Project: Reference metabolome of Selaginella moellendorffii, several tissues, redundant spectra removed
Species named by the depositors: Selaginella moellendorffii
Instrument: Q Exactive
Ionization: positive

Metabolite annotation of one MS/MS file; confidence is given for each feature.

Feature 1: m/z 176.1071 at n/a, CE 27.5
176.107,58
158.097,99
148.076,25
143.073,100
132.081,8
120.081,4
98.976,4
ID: Ion C11H14NO+, likely [M+H]+ of C11H13NO; structure open. Estimated probability 0.70.
Fragment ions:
  176.107: precursor
  158.097: C11H12N+ (loss of H2O)
  148.076: C9H10NO+ (loss of C2H4)
  143.073: C10H9N+•
  132.081: C9H10N+ (loss of C2H4O)
  120.081: C8H10N+ (loss of C3H4O)

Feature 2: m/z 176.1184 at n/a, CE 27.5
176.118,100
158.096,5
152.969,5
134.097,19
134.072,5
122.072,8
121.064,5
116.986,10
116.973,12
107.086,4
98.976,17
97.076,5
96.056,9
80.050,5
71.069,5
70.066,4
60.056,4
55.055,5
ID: Ion C10H14N3+, likely [M+H]+ of C10H13N3; structure open. Estimated probability 0.91.
Candidates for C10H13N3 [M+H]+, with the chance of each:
  Debrisoquine, N=C(N)N1CCc2ccccc2C1, p=0.34
  5-phenyl-1,4,5,6-tetrahydropyrimidin-2-amine, NC1=NCC(c2ccccc2)CN1, p=0.03
  other, p=0.63
Fragment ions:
  176.118: precursor
  134.097: C9H12N+ (loss of CH2N2)
  134.072: C7H8N3+ (loss of C3H6)
  122.072: C6H8N3+ (loss of C4H6)
  121.064: C6H7N3+•
  107.086: C8H11+ (loss of C2H3N3)
  97.076: C5H9N2+ (loss of C5H5N)
  96.056: C4H6N3+ (loss of C6H8)
  80.050: C5H6N+ (loss of C5H8N2)
  70.066: C4H8N+ (loss of C6H6N2)
  55.055: C4H7+ (loss of C6H7N3)

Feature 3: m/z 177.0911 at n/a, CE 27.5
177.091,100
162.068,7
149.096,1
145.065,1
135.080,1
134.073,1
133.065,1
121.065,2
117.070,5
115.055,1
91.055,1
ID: Composition C11H13O2+; not identified further. Estimated probability 1.00.
Fragment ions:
  177.091: precursor
  162.068: C10H10O2+•
  149.096: C10H13O+ (loss of CO)
  145.065: C10H9O+ (loss of CH4O)
  135.080: C9H11O+ (loss of C2H2O)
  134.073: C9H10O+•
  133.065: C9H9O+ (loss of C2H4O)
  121.065: C8H9O+ (loss of C3H4O)
  117.070: C9H9+ (loss of C2H4O2)
  115.055: C9H7+ (loss of C2H6O2)
  91.055: C7H7+ (loss of C4H6O2)

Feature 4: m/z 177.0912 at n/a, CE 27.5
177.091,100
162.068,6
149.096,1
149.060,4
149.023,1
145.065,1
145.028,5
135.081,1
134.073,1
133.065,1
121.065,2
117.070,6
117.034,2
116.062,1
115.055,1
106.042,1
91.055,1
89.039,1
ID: Composition C11H13O2+; not identified further. Estimated probability 1.00.
Fragment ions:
  177.091: precursor
  162.068: C10H10O2+•
  149.096: C10H13O+ (loss of CO)
  149.060: C9H9O2+ (loss of C2H4)
  145.065: C10H9O+ (loss of CH4O)
  135.081: C9H11O+ (loss of C2H2O)
  134.073: C9H10O+•
  133.065: C9H9O+ (loss of C2H4O)
  121.065: C8H9O+ (loss of C3H4O)
  117.070: C9H9+ (loss of C2H4O2)
  117.034: C8H5O+ (loss of C3H8O)
  115.055: C9H7+ (loss of C2H6O2)
  106.042: C7H6O+•
  91.055: C7H7+ (loss of C4H6O2)
  89.039: C7H5+ (loss of C4H8O2)

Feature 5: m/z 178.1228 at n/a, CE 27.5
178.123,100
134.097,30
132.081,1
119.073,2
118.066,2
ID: Ion C11H16NO+, likely [M+H]+ of C11H15NO; structure open. Estimated probability 0.93.
Fragment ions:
  178.123: precursor
  134.097: C9H12N+ (loss of C2H4O)
  118.066: C8H8N+ (loss of C3H8O)
